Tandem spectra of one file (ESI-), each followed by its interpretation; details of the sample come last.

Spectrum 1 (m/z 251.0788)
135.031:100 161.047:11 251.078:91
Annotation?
The ion is C10H11N4O4-. (p = 1.00). Retention 107 s. Energy setting: 30.
Peak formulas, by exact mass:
251.078 = C10H11N4O4- (precursor)
161.047 = C7H5N4O- (C3H6O3 lost)
135.031 = C5H3N4O- (C5H8O3 lost)

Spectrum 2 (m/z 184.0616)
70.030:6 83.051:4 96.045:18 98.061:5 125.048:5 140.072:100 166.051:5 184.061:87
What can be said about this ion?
Likely formula C8H11NO4 ([M-H]-, ion C8H10NO4-). (p = 0.98). Retention 108 s. Energy setting: 30.
Peak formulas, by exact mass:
184.061 = C8H10NO4- (precursor)
166.051 = C8H8NO3- (H2O lost)
140.072 = C7H10NO2- (CO2 lost)
98.061 = C5H8NO- (C3H2O3 lost)
96.045 = C5H6NO- (C3H4O3 lost)
70.030 = C3H4NO- (C5H6O3 lost)

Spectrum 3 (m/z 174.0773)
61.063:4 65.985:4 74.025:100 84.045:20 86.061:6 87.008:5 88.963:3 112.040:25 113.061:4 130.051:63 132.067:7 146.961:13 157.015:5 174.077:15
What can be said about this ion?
Likely formula C7H13NO4 ([M-H]-, ion C7H12NO4-). Likely class: Carboxylic acids and derivatives. (p = 0.99). Retention 117 s. Energy setting: 30.
Structure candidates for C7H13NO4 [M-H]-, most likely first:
3-hydroxy-2-(propanoylamino)butanoic acid, CCC(=O)NC(C(=O)O)C(C)O (in silico) 12%
2-[(3-hydroxy-2-methylbutanoyl)amino]acetic acid, CC(O)C(C)C(=O)NCC(=O)O (in silico) 5%
not listed 83%
Peak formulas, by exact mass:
174.077 = C7H12NO4- (precursor)
132.067 = C5H10NO3- (C2H2O lost)
130.051 = C5H8NO3- (C2H4O lost)
113.061 = C6H9O2- (CH3NO2 lost)
112.040 = C5H6NO2- (C2H6O2 lost)
87.008 = C3H3O3- (C4H9NO lost)
86.061 = C4H8NO- (C3H4O3 lost)
84.045 = C4H6NO- (C3H6O3 lost)
74.025 = C2H4NO2- (C5H8O2 lost)

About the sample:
MS platform: Thermo Scientific Q Exactive Plus
